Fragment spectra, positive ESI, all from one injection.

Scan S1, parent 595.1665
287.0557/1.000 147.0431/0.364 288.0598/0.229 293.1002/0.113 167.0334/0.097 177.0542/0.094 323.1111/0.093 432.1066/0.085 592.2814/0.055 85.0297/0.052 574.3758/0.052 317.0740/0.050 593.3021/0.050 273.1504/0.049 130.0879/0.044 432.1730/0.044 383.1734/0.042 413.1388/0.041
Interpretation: Composition C27H31O15+; not identified further. Likely class: Flavonoids. Confidence 1.00. Observed at 3.5 min.
Peaks:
  147.0431 = C9H7O2+
  167.0334 = C8H7O4+
  177.0542 = C10H9O3+
  287.0557 = C15H11O6+
  293.1002 = C15H17O6+
  323.1111 = C16H19O7+
  413.1388 = C26H21O5+

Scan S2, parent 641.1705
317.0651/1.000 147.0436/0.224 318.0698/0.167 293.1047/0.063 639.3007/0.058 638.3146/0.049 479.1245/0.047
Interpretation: Composition C28H33O17+; not identified further. Confidence 1.00. Observed at 3.2 min.
Peaks:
  147.0436 = C9H7O2+
  317.0651 = C16H13O7+

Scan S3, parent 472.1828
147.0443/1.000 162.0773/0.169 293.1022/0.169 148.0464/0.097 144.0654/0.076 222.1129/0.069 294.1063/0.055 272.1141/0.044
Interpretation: Composition C21H30NO11+; not identified further. Confidence 0.96. Observed at 2.7 min.
Peaks:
  144.0654 = C6H10NO3+
  147.0443 = C9H7O2+
  222.1129 = C12H16NO3+
  272.1141 = C12H18NO6+
  293.1022 = C15H17O6+

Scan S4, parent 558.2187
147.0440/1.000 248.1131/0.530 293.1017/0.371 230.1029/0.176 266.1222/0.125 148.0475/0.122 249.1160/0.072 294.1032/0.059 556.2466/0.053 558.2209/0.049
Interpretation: C25H36NO13+; most likely C25H35NO13 as [M+H]+. No structure assigned. Confidence 0.93. Observed at 2.9 min.
Peaks:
  147.0440 = C9H7O2+
  230.1029 = C10H16NO5+
  248.1131 = C10H18NO6+
  266.1222 = C10H20NO7+
  293.1017 = C15H17O6+
  558.2209 = C25H36NO13+ precursor

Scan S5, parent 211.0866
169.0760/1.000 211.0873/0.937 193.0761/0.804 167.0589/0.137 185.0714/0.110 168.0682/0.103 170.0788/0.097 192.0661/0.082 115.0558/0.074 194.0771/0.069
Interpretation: Neutral formula C13H10N2O ([M+H]+); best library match 1-acetyl beta carboline, SMILES CC(=O)c1nccc2c1[nH]c1ccccc12. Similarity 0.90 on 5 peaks. Observed at 4.8 min.
Peaks:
  169.0760 = C11H9N2+ (C2H2O lost)
  185.0714 = C11H9N2O+ (C2H2 lost)
  193.0761 = C13H9N2+ (H2O lost)
  211.0873 = C13H11N2O+ precursor

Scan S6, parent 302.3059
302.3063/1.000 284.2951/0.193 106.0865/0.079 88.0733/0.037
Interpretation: Composition C18H40NO2+; not identified further. Confidence 1.00. Observed at 5.9 min.
Peaks:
  284.2951 = C18H38NO+ (H2O lost)
  302.3063 = C18H40NO2+ precursor

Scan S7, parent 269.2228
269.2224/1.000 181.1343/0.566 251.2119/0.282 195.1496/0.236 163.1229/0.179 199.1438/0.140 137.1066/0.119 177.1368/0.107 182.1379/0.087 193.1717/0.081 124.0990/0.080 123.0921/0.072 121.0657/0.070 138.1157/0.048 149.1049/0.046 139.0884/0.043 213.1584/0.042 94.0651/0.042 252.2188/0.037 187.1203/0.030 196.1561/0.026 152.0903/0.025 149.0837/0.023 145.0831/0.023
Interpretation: Best ion formula, uncertain: C15H29N2O2+. Confidence 0.82. Observed at 3.2 min.
Peaks:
  94.0651 = C6H8N+
  121.0657 = C8H9O+
  123.0921 = C7H11N2+
  137.1066 = C8H13N2+
  181.1343 = C10H17N2O+ (C5H12O lost)
  195.1496 = C11H19N2O+ (C4H10O lost)
  199.1438 = C10H19N2O2+ (C5H10 lost)
  213.1584 = C11H21N2O2+ (C4H8 lost)
  251.2119 = C15H27N2O+ (H2O lost)
  269.2224 = C15H29N2O2+ precursor

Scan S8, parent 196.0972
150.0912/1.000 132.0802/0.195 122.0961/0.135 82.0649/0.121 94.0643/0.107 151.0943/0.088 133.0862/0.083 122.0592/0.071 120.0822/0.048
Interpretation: C10H14NO3+; most likely C10H13NO3 as [M+H]+. No structure assigned. Confidence 0.85. Observed at 3.5 min.
Peaks:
  82.0649 = C5H8N+
  94.0643 = C6H8N+
  122.0592 = C7H8NO+ (C3H6O2 lost)
  122.0961 = C8H12N+ (C2H2O3 lost)
  132.0802 = C9H10N+ (CH2O2 + H2O lost)
  150.0912 = C9H12NO+ (CH2O2 lost)

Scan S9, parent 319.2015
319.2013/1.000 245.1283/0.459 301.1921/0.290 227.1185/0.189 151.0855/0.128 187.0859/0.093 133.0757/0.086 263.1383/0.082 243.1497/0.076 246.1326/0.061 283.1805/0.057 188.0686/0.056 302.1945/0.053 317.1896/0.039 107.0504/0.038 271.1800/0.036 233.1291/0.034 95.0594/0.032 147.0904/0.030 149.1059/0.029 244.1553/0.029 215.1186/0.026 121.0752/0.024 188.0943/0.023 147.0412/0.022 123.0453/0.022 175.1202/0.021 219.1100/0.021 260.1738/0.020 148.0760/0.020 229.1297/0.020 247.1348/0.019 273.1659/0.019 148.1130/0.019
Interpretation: C18H27N2O3+; most likely C18H26N2O3 as [M+H]+. No structure assigned. Confidence 0.95. Observed at 3.0 min.
Peaks:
  95.0594 = C5H7N2+
  121.0752 = C7H9N2+
  133.0757 = C8H9N2+
  148.0760 = C9H10NO+
  187.0859 = C11H11N2O+
  215.1186 = C13H15N2O+
  233.1291 = C13H17N2O2+ (C5H10O lost)
  243.1497 = C15H19N2O+ (C3H8O2 lost)
  245.1283 = C14H17N2O2+ (C4H10O lost)
  263.1383 = C14H19N2O3+ (C4H8 lost)
  271.1800 = C17H23N2O+ (CH4O2 lost)
  283.1805 = C18H23N2O+ (2 H2O lost)
  301.1921 = C18H25N2O2+ (H2O lost)
  319.2013 = C18H27N2O3+ precursor

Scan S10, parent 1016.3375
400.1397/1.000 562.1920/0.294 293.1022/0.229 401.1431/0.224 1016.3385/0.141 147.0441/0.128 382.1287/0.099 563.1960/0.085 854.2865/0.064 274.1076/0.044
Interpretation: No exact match. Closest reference: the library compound, COc1cc(-c2[o+]c3cccc(OC4OC(CO)C(O)C(O)C4O)c3cc2OC2OC(COC3OC(C)C(OC(=O)C=Cc4ccc(O)cc4)C(O)C3O)C(O)C(O)C2O)cc(O)c1O ([M]+ 917.2710), shifted by +99.0684 (+C5H9NO). That gives C48H58NO23+. The formula is firmer than the structure. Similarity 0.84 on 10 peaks. Observed at 3.0 min.
Peaks:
  147.0441 = C9H7O2+
  293.1022 = C15H17O6+
  400.1397 = C21H22NO7+
  562.1920 = C27H32NO12+
  854.2865 = C42H48NO18+
  1016.3385 = C48H58NO23+ precursor

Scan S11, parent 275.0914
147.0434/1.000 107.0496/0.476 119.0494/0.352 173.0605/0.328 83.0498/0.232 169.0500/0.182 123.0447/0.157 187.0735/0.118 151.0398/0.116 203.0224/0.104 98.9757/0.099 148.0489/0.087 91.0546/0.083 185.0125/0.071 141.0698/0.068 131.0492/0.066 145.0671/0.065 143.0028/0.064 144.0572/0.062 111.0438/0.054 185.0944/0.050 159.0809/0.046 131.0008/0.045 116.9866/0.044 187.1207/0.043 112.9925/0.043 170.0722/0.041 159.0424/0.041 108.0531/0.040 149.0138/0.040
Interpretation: Composition C15H15O5+; not identified further. Confidence 0.99. Observed at 2.9 min.
Peaks:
  83.0498 = C5H7O+
  91.0546 = C7H7+
  107.0496 = C7H7O+
  111.0438 = C6H7O2+
  119.0494 = C8H7O+
  123.0447 = C7H7O2+
  131.0492 = C9H7O+
  141.0698 = C11H9+
  147.0434 = C9H7O2+
  151.0398 = C8H7O3+
  159.0809 = C11H11O+
  169.0500 = C8H9O4+
  173.0605 = C11H9O2+

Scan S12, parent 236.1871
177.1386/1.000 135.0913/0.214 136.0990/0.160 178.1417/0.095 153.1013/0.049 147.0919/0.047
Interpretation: C12H22N5+; most likely C12H21N5 as [M+H]+. No structure assigned. Confidence 0.98. Observed at 2.8 min.
Peaks:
  135.0913 = C8H11N2+
  136.0990 = C8H12N2+•
  147.0919 = C9H11N2+ (C3H11N3 lost)
  177.1386 = C11H17N2+ (CH5N3 lost)

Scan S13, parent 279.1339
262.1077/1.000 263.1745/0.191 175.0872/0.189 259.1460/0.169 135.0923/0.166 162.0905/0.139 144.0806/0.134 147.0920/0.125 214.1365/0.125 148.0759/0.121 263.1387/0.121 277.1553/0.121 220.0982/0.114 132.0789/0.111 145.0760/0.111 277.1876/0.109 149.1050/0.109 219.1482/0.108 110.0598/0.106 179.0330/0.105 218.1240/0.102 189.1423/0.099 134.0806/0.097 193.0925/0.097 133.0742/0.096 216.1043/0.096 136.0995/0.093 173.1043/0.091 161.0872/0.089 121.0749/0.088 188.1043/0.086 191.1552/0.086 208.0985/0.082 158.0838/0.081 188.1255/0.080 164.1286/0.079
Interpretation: Best formula C14H18N2O4 as [M+H]+; not identified further. Observed at 2.8 min.
Peaks:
  110.0598 = C6H8NO+
  134.0806 = C5H12NO3+
  135.0923 = C8H11N2+
  144.0806 = C10H10N+
  145.0760 = C9H9N2+
  147.0920 = C9H11N2+
  148.0759 = C9H10NO+
  162.0905 = C10H12NO+
  175.0872 = C10H11N2O+
  179.0330 = C9H7O4+
  191.1552 = C12H19N2+ (C2O4 lost)
  262.1077 = C14H16NO4+ (NH3 lost)

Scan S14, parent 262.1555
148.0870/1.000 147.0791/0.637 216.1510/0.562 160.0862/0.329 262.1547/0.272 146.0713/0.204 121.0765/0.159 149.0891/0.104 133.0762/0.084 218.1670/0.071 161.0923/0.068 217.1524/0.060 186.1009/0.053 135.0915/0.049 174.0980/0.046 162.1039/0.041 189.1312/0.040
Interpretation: C14H20N3O2+; most likely C14H19N3O2 as [M+H]+. No structure assigned. Confidence 0.96. Observed at 3.6 min.
Peaks:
  121.0765 = C7H9N2+
  133.0762 = C8H9N2+
  135.0915 = C8H11N2+
  146.0713 = C8H8N3+
  147.0791 = C8H9N3+•
  148.0870 = C8H10N3+
  160.0862 = C9H10N3+
  262.1547 = C14H20N3O2+ precursor

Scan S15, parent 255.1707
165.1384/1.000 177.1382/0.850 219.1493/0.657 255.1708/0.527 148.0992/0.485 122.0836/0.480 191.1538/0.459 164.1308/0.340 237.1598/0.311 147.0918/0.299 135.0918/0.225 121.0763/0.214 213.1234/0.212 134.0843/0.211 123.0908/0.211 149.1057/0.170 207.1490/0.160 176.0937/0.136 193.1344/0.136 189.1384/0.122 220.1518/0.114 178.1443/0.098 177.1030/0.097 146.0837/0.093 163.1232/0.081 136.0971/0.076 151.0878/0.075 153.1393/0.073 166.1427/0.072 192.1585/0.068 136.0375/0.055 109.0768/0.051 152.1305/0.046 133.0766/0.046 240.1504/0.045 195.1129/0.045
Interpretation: C13H23N2O3+; most likely C13H22N2O3 as [M+H]+. No structure assigned. Confidence 0.79. Observed at 3.3 min.
Peaks:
  109.0768 = C6H9N2+
  121.0763 = C7H9N2+
  122.0836 = C7H10N2+•
  123.0908 = C7H11N2+
  133.0766 = C8H9N2+
  134.0843 = C8H10N2+•
  135.0918 = C8H11N2+
  148.0992 = C9H12N2+•
  153.1393 = C9H17N2+
  163.1232 = C10H15N2+ (C3H8O3 lost)
  164.1308 = C10H16N2+•
  165.1384 = C10H17N2+ (C3H6O3 lost)
  176.0937 = C10H12N2O+•
  177.1030 = C10H13N2O+ (C3H10O2 lost)
  177.1382 = C11H17N2+ (C2H6O3 lost)
  189.1384 = C12H17N2+ (CH6O3 lost)
  191.1538 = C12H19N2+ (CH2O2 + H2O lost)
  193.1344 = C11H17N2O+ (C2H6O2 lost)
  195.1129 = C10H15N2O2+ (C3H8O lost)
  207.1490 = C12H19N2O+ (CH4O2 lost)
  213.1234 = C10H17N2O3+ (C3H6 lost)
  219.1493 = C13H19N2O+ (2 H2O lost)
  237.1598 = C13H21N2O2+ (H2O lost)
  255.1708 = C13H23N2O3+ precursor

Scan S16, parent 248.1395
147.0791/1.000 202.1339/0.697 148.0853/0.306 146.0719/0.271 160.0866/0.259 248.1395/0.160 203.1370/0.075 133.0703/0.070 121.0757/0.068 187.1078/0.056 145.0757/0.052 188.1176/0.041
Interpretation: C13H18N3O2+; most likely C13H17N3O2 as [M+H]+. No structure assigned. Confidence 0.96. Observed at 3.3 min.
Peaks:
  121.0757 = C7H9N2+
  145.0757 = C9H9N2+
  146.0719 = C8H8N3+
  147.0791 = C8H9N3+•
  160.0866 = C9H10N3+ (C4H8O2 lost)
  188.1176 = C11H14N3+ (C2H4O2 lost)
  202.1339 = C12H16N3+ (CH2O2 lost)
  248.1395 = C13H18N3O2+ precursor

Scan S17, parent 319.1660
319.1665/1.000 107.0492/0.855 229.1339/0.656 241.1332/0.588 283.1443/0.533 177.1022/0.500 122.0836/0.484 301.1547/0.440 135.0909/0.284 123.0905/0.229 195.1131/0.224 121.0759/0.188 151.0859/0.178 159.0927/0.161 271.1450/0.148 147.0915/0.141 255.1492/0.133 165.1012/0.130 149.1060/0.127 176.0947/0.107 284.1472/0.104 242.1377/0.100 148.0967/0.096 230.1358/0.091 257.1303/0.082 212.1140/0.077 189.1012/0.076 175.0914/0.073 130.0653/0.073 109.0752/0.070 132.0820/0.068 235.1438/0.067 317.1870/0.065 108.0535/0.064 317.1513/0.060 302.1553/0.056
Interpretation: C17H23N2O4+; most likely C17H22N2O4 as [M+H]+. No structure assigned. Confidence 0.98. Observed at 3.1 min.
Peaks:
  107.0492 = C7H7O+
  109.0752 = C6H9N2+
  121.0759 = C7H9N2+
  122.0836 = C7H10N2+•
  130.0653 = C9H8N+
  135.0909 = C8H11N2+
  147.0915 = C9H11N2+
  148.0967 = C6H14NO3+
  151.0859 = C8H11N2O+
  165.1012 = C9H13N2O+
  176.0947 = C10H12N2O+•
  177.1022 = C10H13N2O+
  189.1012 = C11H13N2O+
  195.1131 = C10H15N2O2+
  229.1339 = C14H17N2O+ (C3H6O3 lost)
  235.1438 = C13H19N2O2+ (C4H4O2 lost)
  241.1332 = C15H17N2O+ (C2H6O3 lost)
  255.1492 = C16H19N2O+ (CH2O2 + H2O lost)
  271.1450 = C16H19N2O2+ (CH4O2 lost)
  283.1443 = C17H19N2O2+ (2 H2O lost)
  301.1547 = C17H21N2O3+ (H2O lost)
  319.1665 = C17H23N2O4+ precursor

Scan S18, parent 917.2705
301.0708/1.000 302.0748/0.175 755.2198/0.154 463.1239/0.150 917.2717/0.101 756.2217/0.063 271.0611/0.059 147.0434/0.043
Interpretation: Level 2: C43H49O22 | [M]+ | O1C(C)C(OC(=O)C=Cc2ccc(O)cc2)C(O)C(O)C1OCC1OC(Oc2cc3c(OC4OC(CO)C(O)C(O)C4O)cccc3[o+]c2-c2cc(O)c(O)c(OC)c2)C(O)C(O)C1O Stereochemistry is not determined. Observed at 3.3 min.
Peaks:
  147.0434 = C9H7O2+
  271.0611 = C15H11O5+
  301.0708 = C16H13O6+
  463.1239 = C22H23O11+
  755.2198 = C37H39O17+
  917.2717 = C43H49O22+ precursor

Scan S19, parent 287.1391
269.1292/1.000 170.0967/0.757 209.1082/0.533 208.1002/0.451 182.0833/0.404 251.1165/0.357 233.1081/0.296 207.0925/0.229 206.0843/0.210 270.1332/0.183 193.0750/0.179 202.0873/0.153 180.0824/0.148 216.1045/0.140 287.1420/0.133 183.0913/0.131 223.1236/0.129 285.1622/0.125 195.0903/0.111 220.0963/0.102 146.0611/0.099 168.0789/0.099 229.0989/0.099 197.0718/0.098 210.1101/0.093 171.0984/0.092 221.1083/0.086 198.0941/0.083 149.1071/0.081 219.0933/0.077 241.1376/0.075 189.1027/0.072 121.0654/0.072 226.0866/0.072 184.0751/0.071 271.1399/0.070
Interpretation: C16H19N2O3+; most likely C16H18N2O3 as [M+H]+. No structure assigned. Confidence 0.94. Observed at 2.7 min.
Peaks:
  121.0654 = C8H9O+
  149.1071 = C9H13N2+
  170.0967 = C12H12N+
  182.0833 = C12H10N2+•
  183.0913 = C12H11N2+
  184.0751 = C12H10NO+
  189.1027 = C11H13N2O+ (C5H6O2 lost)
  193.0750 = C13H9N2+ (C3H10O3 lost)
  197.0718 = C12H9N2O+ (C4H10O2 lost)
  202.0873 = C12H12NO2+ (C4H7NO lost)
  206.0843 = C14H10N2+•
  207.0925 = C14H11N2+ (C2H8O3 lost)
  208.1002 = C14H12N2+•
  209.1082 = C14H13N2+ (C2H6O3 lost)
  220.0963 = C12H14NO3+ (C4H5N lost)
  221.1083 = C15H13N2+ (CH6O3 lost)
  223.1236 = C15H15N2+ (CH2O2 + H2O lost)
  226.0866 = C14H12NO2+ (C2H7NO lost)
  233.1081 = C16H13N2+ (3 H2O lost)
  251.1165 = C16H15N2O+ (2 H2O lost)
  269.1292 = C16H17N2O2+ (H2O lost)
  287.1420 = C16H19N2O3+ precursor
Possible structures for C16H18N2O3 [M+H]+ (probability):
  5-(9H-pyrido[3,4-b]indol-1-yl)pentane-1,2,5-triol, OCC(O)CCC(O)c1nccc2c1[nH]c1ccccc12 (in silico) (7%)
  CC(C(O)CO)C(O)c1nccc2c1[nH]c1ccccc12 (in silico) (5%)
  OCC(O)C(O)CCc1nccc2c1[nH]c1ccccc12 (in silico) (3%)
  not listed (85%)

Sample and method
Sample origin: Solanum tuberosum
Acquired on: maXis
Preparation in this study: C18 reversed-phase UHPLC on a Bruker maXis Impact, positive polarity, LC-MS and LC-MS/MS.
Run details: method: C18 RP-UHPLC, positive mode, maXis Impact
Data set: Food potato 2018
